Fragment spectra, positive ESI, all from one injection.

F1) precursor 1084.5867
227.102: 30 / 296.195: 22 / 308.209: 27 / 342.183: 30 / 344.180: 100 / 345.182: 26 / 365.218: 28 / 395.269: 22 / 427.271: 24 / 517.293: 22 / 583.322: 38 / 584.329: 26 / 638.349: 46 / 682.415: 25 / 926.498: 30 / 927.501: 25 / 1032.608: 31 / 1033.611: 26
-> Not annotated. Eluted at 4.9 min.

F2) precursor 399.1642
167.060: 16 (C11H7N2+) / 185.069: 23 (C11H9N2O+) / 195.054: 7 (C12H7N2O+) / 213.065: 17 (C12H9N2O2+) / 248.116: 16 / 266.128: 100 (C16H16N3O+) / 267.131: 13
-> Likely formula C20H22N4O5 ([M+H]+, ion C20H23N4O5+). Eluted at 4.9 min.
Possible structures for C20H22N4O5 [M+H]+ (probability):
CC(C)C(NC(=O)c1cc2c(cn1)[nH]c1ccccc12)C(=O)NC(CO)C(=O)O (in silico): 20%
not listed: 80%

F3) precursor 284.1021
82.062: 5 / 140.050: 13 (C10H6N+) / 167.059: 100 (C11H7N2+) / 168.062: 15 / 169.068: 4 / 181.076: 5 (C12H9N2+) / 185.071: 68 (C11H9N2O+ (loss of C4H5NO2)) / 186.070: 14 / 195.054: 12 (C12H7N2O+ (loss of C3H7NO2)) / 213.068: 12 (C12H9N2O2+ (loss of C3H5NO)) / 214.074: 6 / 238.098: 11 (C14H12N3O+ (loss of CH2O2)) / 239.097: 9
-> Likely formula C15H13N3O3 ([M+H]+, ion C15H14N3O3+). Class: Indoles and derivatives. Eluted at 5.0 min.
Possible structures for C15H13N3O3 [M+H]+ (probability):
2-(9H-pyrido[3,4-b]indole-3-carbonylamino)propanoic acid, CC(NC(=O)c1cc2c(cn1)[nH]c1ccccc12)C(=O)O: 51%
CC(NC(=O)c1nccc2c1[nH]c1ccccc12)C(=O)O (in silico): 8%
not listed: 41%

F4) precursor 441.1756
167.061: 11 (C11H7N2+) / 168.062: 5 / 185.070: 19 (C11H9N2O+) / 195.056: 8 (C12H7N2O+) / 195.112: 4 (C10H15N2O2+) / 213.066: 13 (C12H9N2O2+) / 248.117: 7 (C16H14N3+) / 249.123: 5 (C13H17N2O3+) / 266.128: 100 (C16H16N3O+) / 267.129: 19 / 280.143: 7 (C17H18N3O+) / 294.123: 6 (C17H16N3O2+) / 296.109: 6 (C21H14NO+)
-> Likely formula C22H24N4O6 ([M+H]+, ion C22H25N4O6+). Eluted at 5.0 min.
Possible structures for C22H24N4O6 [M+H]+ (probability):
CC(C)C(NC(=O)c1cc2c(cn1)[nH]c1ccccc12)C(=O)NC(CCC(=O)O)C(=O)O (in silico): 22%
not listed: 78%

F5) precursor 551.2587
147.076: 9 (C5H11N2O3+) / 185.072: 8 (C11H9N2O+) / 195.054: 5 (C12H7N2O+) / 213.063: 6 (C7H9N4O4+) / 227.099: 5 (C5H15N4O6+) / 244.129: 14 (C10H18N3O4+) / 245.130: 5 / 280.143: 100 / 281.146: 20 / 308.137: 40 / 309.140: 8
-> Likely formula C28H34N6O6 ([M+H]+, ion C28H35N6O6+). Class: Carboxylic acids and derivatives. Eluted at 5.1 min.

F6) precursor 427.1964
84.961: 5 / 86.101: 5 / 116.072: 5 (C5H10NO2+) / 133.068: 7 / 167.059: 17 (C11H7N2+) / 169.079: 6 / 183.119: 5 / 185.069: 18 (C11H9N2O+) / 186.073: 7 / 195.054: 18 (C12H7N2O+) / 202.133: 5 (C12H16N3+) / 212.082: 19 (C12H10N3O+) / 213.067: 24 (C12H9N2O2+) / 223.902: 5 / 262.135: 12 (C17H16N3+) / 268.106: 9 / 280.144: 100 (C17H18N3O+) / 281.146: 30
-> Likely formula C22H26N4O5 ([M+H]+, ion C22H27N4O5+). Eluted at 5.4 min.
Possible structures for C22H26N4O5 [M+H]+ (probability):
CC(C)CC(NC(=O)c1cc2c(cn1)[nH]c1ccccc12)C(=O)NC(C(=O)O)C(C)O: 30%
CCC(C)C(NC(=O)c1cc2c(cn1)[nH]c1ccccc12)C(=O)NC(C(=O)O)C(C)O: 29%
not listed: 41%

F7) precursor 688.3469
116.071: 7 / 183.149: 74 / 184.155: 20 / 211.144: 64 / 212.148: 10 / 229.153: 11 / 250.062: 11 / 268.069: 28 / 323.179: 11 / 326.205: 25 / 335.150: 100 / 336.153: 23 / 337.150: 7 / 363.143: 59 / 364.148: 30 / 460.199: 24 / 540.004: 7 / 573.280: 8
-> Not annotated. Eluted at 5.6 min.

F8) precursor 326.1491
140.051: 6 (C10H6N+) / 167.060: 99 (C11H7N2+) / 168.064: 11 / 185.070: 100 (C11H9N2O+) / 186.074: 12 / 194.073: 7 / 195.054: 20 (C12H7N2O+) / 212.081: 12 (C12H10N3O+) / 213.065: 31 (C12H9N2O2+) / 214.066: 4 / 262.133: 6 (C17H16N3+ (loss of CH2O2 + H2O)) / 280.143: 46 (C17H18N3O+ (loss of CH2O2)) / 281.147: 11
-> Likely formula C18H19N3O3 ([M+H]+, ion C18H20N3O3+). Eluted at 6.0 min.
Possible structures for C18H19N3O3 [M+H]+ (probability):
CCC(C)C(NC(=O)c1cc2c(cn1)[nH]c1ccccc12)C(=O)O: 12%
CCC(C)C(NC(=O)c1nccc2c1[nH]c1ccccc12)C(=O)O (in silico): 9%
CC(C)CC(NC(=O)c1cc2c(cn1)[nH]c1ccccc12)C(=O)O: 5%
not listed: 74%

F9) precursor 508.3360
86.099: 4 / 98.985: 4 (H4O4P+) / 104.106: 27 (C5H14NO+) / 125.001: 8 (C2H6O4P+) / 156.002: 5 / 181.089: 4 / 184.073: 100 (C5H15NO4P+) / 185.077: 9 / 255.141: 4 / 258.105: 5 / 281.960: 4 / 325.277: 7 / 447.100: 5 / 490.333: 4 (C25H49NO6P+ (loss of H2O)) / 491.320: 4
-> Tentative: LPC 17:1 (C25H50NO7P, [M+H]+). The chain is known only by its carbons and double bonds. Eluted at 6.4 min.

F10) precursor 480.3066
83.087: 7 (C6H11+) / 95.089: 5 / 97.100: 7 (C7H13+) / 121.102: 5 (C9H13+) / 135.113: 8 / 149.132: 5 (C11H17+) / 173.017: 5 / 265.255: 6 (C18H33O+) / 308.293: 11 (C20H38NO+) / 339.288: 100 (C21H39O3+) / 340.292: 25
-> Fragments are those of a lysophosphatidylethanolamine. Mass fits LPE 18:1, C23H46NO7P, as [M+H]+. Double-bond position and branching are not determined. Eluted at 6.5 min.

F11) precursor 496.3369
86.095: 5 (C5H12N+) / 104.106: 24 (C5H14NO+) / 124.999: 11 (C2H6O4P+) / 173.077: 4 / 181.023: 4 / 184.073: 100 (C5H15NO4P+) / 185.076: 12 / 258.110: 5 / 314.290: 4 / 339.288: 44 (C21H39O3+) / 340.288: 20 (C20H38NO3+) / 341.296: 5 / 478.328: 6 (C24H49NO6P+ (loss of H2O)) / 496.337: 8 (precursor)
-> Level 3: LPC 16:0 | C24H50NO7P | [M+H]+. The spectrum gives chain length, not branching or attachment site. Eluted at 6.6 min.

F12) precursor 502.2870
97.104: 5 / 120.967: 9 (C2H2O4P+) / 135.113: 7 / 164.008: 9 (C2H8NNaO4P+) / 176.991: 11 (C3H7NaO5P+) / 188.164: 5 / 195.005: 14 / 313.269: 5 / 339.287: 43 / 340.295: 9 / 361.256: 6 / 379.272: 13 / 441.238: 8 (C21H39NaO6P+ (loss of C2H7NO)) / 442.242: 11 / 459.246: 100 (C21H41NaO7P+ (loss of C2H5N)) / 460.246: 41 (C20H40NNaO7P+ (loss of C3H6)) / 475.219: 6 / 502.290: 18 (precursor)
-> C23H46NO7P, [M+Na]+: LPE 18:1 or an isomer (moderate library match). Double-bond position and branching are not determined. Eluted at 6.6 min.

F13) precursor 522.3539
81.069: 6 (C6H9+) / 86.105: 6 / 98.979: 8 / 99.084: 8 / 104.109: 18 (C5H14NO+) / 121.100: 6 (C9H13+) / 125.002: 6 (C2H6O4P+) / 131.077: 6 / 149.135: 8 / 155.010: 9 (C3H8O5P+) / 166.055: 6 / 184.073: 92 (C5H15NO4P+) / 258.116: 9 / 279.267: 10 (C19H35O+) / 353.303: 100 (C22H41O3+) / 354.308: 6 / 504.329: 6 / 506.354: 10
-> Level 3: LPC 18:1 | C26H52NO7P | [M+H]+. The chain is known only by its carbons and double bonds. Eluted at 7.2 min.

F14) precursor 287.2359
81.071: 19 (C6H9+) / 91.056: 17 / 93.069: 17 (C7H9+) / 105.069: 32 (C8H9+) / 107.086: 20 (C8H11+) / 119.086: 34 (C9H11+) / 123.116: 23 (C9H15+) / 133.101: 18 (C10H13+) / 143.083: 29 / 147.117: 42 (C11H15+) / 151.108: 35 / 171.116: 54 (C13H15+) / 203.180: 18 (C15H23+ (loss of C5H8O)) / 213.163: 16 (C16H21+ (loss of C4H10O)) / 229.194: 18 (C17H25+ (loss of C3H6O)) / 269.225: 38 (C20H29+ (loss of H2O)) / 285.223: 23 / 287.235: 100 (precursor)
-> Composition C20H31O+; not identified further. Eluted at 8.1 min.

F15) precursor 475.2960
89.062: 6 / 147.118: 6 (C11H15+) / 162.061: 6 / 175.014: 8 (C6H8O4P+) / 184.899: 6 / 185.183: 5 / 251.045: 100 (C12H12O4P+) / 252.047: 11 / 269.061: 7 / 292.076: 6 / 307.107: 84 (C16H20O4P+) / 308.109: 26 / 309.116: 8 / 325.116: 9 / 363.170: 85 (C20H28O4P+) / 364.173: 16 / 419.234: 12 (C24H36O4P+ (loss of C4H8)) / 473.333: 6
-> Likely formula C28H43O4P ([M+H]+, ion C28H44O4P+). Eluted at 8.1 min.
Possible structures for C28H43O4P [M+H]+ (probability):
bis(2,4-ditert-butylphenyl) hydrogen phosphate, CC(C)(C)c1ccc(OP(=O)(O)Oc2ccc(C(C)(C)C)cc2C(C)(C)C)c(C(C)(C)C)c1: 39%
not listed: 61%

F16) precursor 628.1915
149.045: 12 (C5H9O5+) / 207.032: 14 / 223.063: 57 / 224.065: 23 / 225.042: 27 / 266.997: 17 (C7H7O11+) / 281.051: 38 (C9H13O10+) / 285.007: 37 (C7H9O12+) / 287.009: 13 / 297.083: 17 (C10H17O10+) / 299.061: 61 (C9H15O11+) / 300.062: 17 / 341.012: 15 / 355.068: 100 / 356.069: 40 / 357.066: 13 (C11H17O13+) / 359.028: 34 / 371.101: 20
-> Formula only (level 4): ion C27H34NO16+; adduct uncertain. Eluted at 9.2 min.

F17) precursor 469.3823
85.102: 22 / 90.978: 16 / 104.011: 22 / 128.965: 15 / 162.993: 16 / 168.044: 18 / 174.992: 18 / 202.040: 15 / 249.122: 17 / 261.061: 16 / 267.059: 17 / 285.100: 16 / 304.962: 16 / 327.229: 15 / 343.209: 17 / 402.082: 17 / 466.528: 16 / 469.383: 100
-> Unknown. Eluted at 13.6 min.

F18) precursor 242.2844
100.112: 31 (C6H14N+) / 109.077: 9 / 116.033: 8 / 120.081: 8 / 128.140: 13 / 129.060: 10 / 130.160: 17 (C8H20N+) / 134.078: 9 / 142.158: 100 (C9H20N+) / 143.165: 17 / 177.004: 13 / 179.850: 12 / 184.205: 22 (C12H26N+ (loss of C4H10)) / 184.889: 10 / 185.138: 9 / 185.211: 13 / 186.219: 58 / 242.285: 94 (precursor)
-> Composition C16H36N+; not identified further. Eluted at 14.0 min.

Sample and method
Source given for the study: environmental samples
Instrument: maXis
Preparation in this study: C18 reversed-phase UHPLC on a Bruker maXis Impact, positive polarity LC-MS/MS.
This injection: setting: cave; material: bacterial isolate
Project: Cave Bacteria Metabolic Profiling
MassIVE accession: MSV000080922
